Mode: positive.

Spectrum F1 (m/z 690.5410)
strong (>30%): 184.073 [C5H15NO4P+] 549.487 [C35H65O4+ (C3H12NO3P lost)] 690.538 [C38H77NO7P+ (precursor)]
Result: [M+H]+ of PC O-30:1, C38H76NO7P (rule-based lipid annotation). Elutes at 376 s.

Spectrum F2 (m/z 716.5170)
strong (>30%): 575.501 [C37H67O4+ (C2H8NO4P lost)]
medium (5-30%): 184.073 [C5H15NO4P+]
Result: Composition C39H75NO8P+; not identified further. Elutes at 381 s.

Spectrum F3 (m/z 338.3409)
strong (>30%): 303.305 [C22H39+ (H2O + NH3 lost)] 321.316 [C22H41O+ (NH3 lost)] 338.341 [C22H44NO+ (precursor)]
medium (5-30%): 55.057 57.073 69.072 83.087 97.103 121.101 [C9H13+] 135.117 [C10H15+] 149.133 [C11H17+ (C11H27NO lost)] 163.149 [C12H19+ (C10H25NO lost)]
weak (<5%): 81.071 95.087
Result: Composition C22H44NO+; not identified further. Likely class: Fatty Acyls. Elutes at 271 s.

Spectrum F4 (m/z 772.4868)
strong (>30%): 772.490 [C44H71NO8P+ (precursor)]
medium (5-30%): 184.074 [C5H15NO4P+] 755.592
weak (<5%): 133.087 177.117 503.312 [C26H48O7P+]
Result: [M+H]+ of PC 36:9, C44H70NO8P (rule-based lipid annotation). Elutes at 245 s.

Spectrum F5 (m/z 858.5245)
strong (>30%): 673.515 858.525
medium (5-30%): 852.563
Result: phosphatidylserine; PS 42:9; C48H76NO10P; [M+H]+. Elutes at 316 s.

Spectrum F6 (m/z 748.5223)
strong (>30%): 748.532 [C43H75NO7P+ (precursor)]
medium (5-30%): 184.073 [C5H15NO4P+] 359.259 [C23H35O3+] 361.273 [C23H37O3+] 388.260 [C20H39NO4P+] 390.275 [C24H38O4+•] 607.506
weak (<5%): 133.102 185.077 186.079 203.180 [C15H23+] 482.265 [C25H41NO6P+] 484.281 [C25H43NO6P+] 730.517 [C43H73NO6P+ (H2O lost)]
Result: Composition C43H75NO7P+; not identified further. Likely class: Glycerophospholipids. Elutes at 384 s.

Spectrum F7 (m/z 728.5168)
strong (>30%): 184.073 [C5H15NO4P+] 728.522 [C40H75NO8P+ (precursor)]
medium (5-30%): 534.499 [C31H69NO3P+ (C9H6O5 lost)]
weak (<5%): 125.003 195.034 253.088 486.400 518.483 533.514
Result: Fragments are those of a phosphatidylcholine. Mass fits PC 32:3, C40H74NO8P, as [M+H]+. Only the total of carbons and double bonds is known. Elutes at 315 s.

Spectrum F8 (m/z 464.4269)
strong (>30%): 270.317 [C18H40N+ (C8H18O5 lost)] 429.249 447.403 [C26H55O5+ (NH3 lost)]
medium (5-30%): 195.124 447.118 464.426 [C26H58NO5+ (precursor)]
weak (<5%): 89.061 133.085 195.036 431.079
Result: Composition C26H58NO5+; not identified further. Likely class: Organooxygen compounds. Elutes at 281 s.

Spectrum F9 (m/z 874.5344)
strong (>30%): 597.486
medium (5-30%): 313.274 [C19H37O3+] 857.519 [C45H78O13P+ (NH3 lost)] 874.537 [C45H81NO13P+ (precursor)]
Result: Likely formula C45H77O13P ([M+NH4]+, ion C45H81NO13P+). Likely class: Glycerophospholipids. Elutes at 300 s.

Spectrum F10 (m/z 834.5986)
strong (>30%): 834.597 [C48H85NO8P+ (precursor)]
medium (5-30%): 184.074 [C5H15NO4P+] 831.921
weak (<5%): 86.099 125.001 184.852 184.866 184.963 185.070 185.170 506.359 [C26H53NO6P+] 524.371 550.328 [C30H49NO6P+] 651.535
Result: Level 3: PC 40:6 | C48H84NO8P | [M+H]+. Elutes at 402 s.

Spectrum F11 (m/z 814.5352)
strong (>30%): 629.540 673.517 814.538 [C47H77NO8P+ (precursor)]
medium (5-30%): 628.534
weak (<5%): 627.534 [C41H71O4+ (C6H6NO4P lost)]
Result: phosphatidylethanolamine; PE 42:9; C47H76NO8P; [M+H]+. Elutes at 371 s.

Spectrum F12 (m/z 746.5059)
strong (>30%): 184.072 [C9H12O4+•] 364.262 [C18H39NO4P+] 383.257
medium (5-30%): 339.292 362.242 385.273 605.489
weak (<5%): 506.258
Result: Level 4: C43H73NO7P+. Elutes at 376 s.

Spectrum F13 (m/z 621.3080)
strong (>30%): 621.309 [C33H51O7P2+ (precursor)]
medium (5-30%): 223.051 [C11H12O3P+] 279.113 [C8H25O6P2+] 335.175 [C12H33O6P2+] 453.120 509.184 [C25H35O7P2+ (C8H16 lost)] 565.245 [C29H43O7P2+ (C4H8 lost)]
weak (<5%): 215.144 [C15H19O+] 243.174 271.206 [C19H27O+] 321.033 433.156 [C19H31O7P2+ (C14H20 lost)]
Result: Likely formula C33H50O7P2 ([M+H]+, ion C33H51O7P2+). Likely class: Benzene and substituted derivatives. Elutes at 289 s.
Ranked candidates for C33H50O7P2 [M+H]+: 0.30 CC(C)(C)c1ccc(OP2OCC3(CO2)COP(=O)(Oc2ccc(C(C)(C)C)cc2C(C)(C)C)OC3)c(C(C)(C)C)c1; 0.04 CC(C)(C)c1ccc(OP2(=O)OCC3(CO2)COP(=O)(c2ccc(C(C)(C)C)cc2C(C)(C)C)OC3)c(C(C)(C)C)c1 (in silico); 0.66 other

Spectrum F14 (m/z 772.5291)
strong (>30%): 385.271 [C18H42O6P+] 772.523 [C45H75NO7P+ (precursor)]
medium (5-30%): 184.074 [C5H15NO4P+] 388.261 [C20H39NO4P+] 631.504
weak (<5%): 462.298 508.274 623.497 754.517 [C45H73NO6P+ (H2O lost)] 758.568 759.568 764.521 770.032
Result: Formula only (level 4): ion C45H75NO7P+; adduct uncertain. Elutes at 376 s.

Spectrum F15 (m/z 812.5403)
strong (>30%): 623.499 627.525 754.536 [C42H77NO8P+ (C2H2O2 lost)]
medium (5-30%): 184.073 [C5H15NO4P+] 625.521 [C41H69O4+ (C3H10NO6P lost)] 626.520 670.488 671.490 795.520 [C44H76O10P+ (NH3 lost)]
weak (<5%): 340.293 697.510 728.528
Result: Formula only (level 4): ion C44H79NO10P+; adduct uncertain. Elutes at 331 s.

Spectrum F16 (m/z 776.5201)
strong (>30%): 776.521 [C44H75NO8P+ (precursor)]
medium (5-30%): 184.074 [C5H15NO4P+]
weak (<5%): 355.072 [C19H16O5P+] 445.132 591.512 745.658 758.025
Result: phosphatidylcholine; PC 36:7; C44H74NO8P; [M+H]+. Elutes at 303 s.

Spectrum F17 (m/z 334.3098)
strong (>30%): 317.284 [C22H37O+ (NH3 lost)] 334.309 [C22H40NO+ (precursor)]
medium (5-30%): 67.056 81.071 [C6H9+] 95.087 109.102 [C8H13+] 135.115 299.273 [C22H35+ (H2O + NH3 lost)]
weak (<5%): 121.102 [C9H13+] 123.118 137.134 149.132 [C11H17+ (C11H23NO lost)] 238.217 [C15H28NO+ (C7H12 lost)] 289.287
Result: Composition C22H40NO+; not identified further. Elutes at 200 s.

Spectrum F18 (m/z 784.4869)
strong (>30%): 643.473 [C43H63O4+ (C2H8NO4P lost)] 784.494 [C45H71NO8P+ (precursor)]
medium (5-30%): 590.531 [C41H68NO+ (C4H3O7P lost)] 599.501 [C39H67O4+ (C6H4NO4P lost)]
weak (<5%): 385.274 [C25H37O3+] 589.514 643.538 726.541 740.494 766.541
Result: PE 40:10, C45H70NO8P, [M+H]+; phosphatidylethanolamine by its class-specific fragments. Elutes at 312 s.

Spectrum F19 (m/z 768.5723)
strong (>30%): 579.531
medium (5-30%): 627.523 [C37H71O7+ (C3H12NO3P lost)] 751.544 768.562
weak (<5%): 184.074 626.519
Result: phosphatidylglycerol (or its isomer BMP); PG 34:0; C40H79O10P; [M+NH4]+. Elutes at 389 s.

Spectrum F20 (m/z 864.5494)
strong (>30%): 723.531 864.551 [C51H79NO8P+ (precursor)]
medium (5-30%): 806.564 [C50H79O6P+•]
weak (<5%): 385.274
Result: Level 3: PE 46:12 | C51H78NO8P | [M+H]+. Elutes at 374 s.

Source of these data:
Species: Mus musculus
Material: Retina
Health: diabetic
Method: positive ion mode
Genotype: db/db diabetic
Project: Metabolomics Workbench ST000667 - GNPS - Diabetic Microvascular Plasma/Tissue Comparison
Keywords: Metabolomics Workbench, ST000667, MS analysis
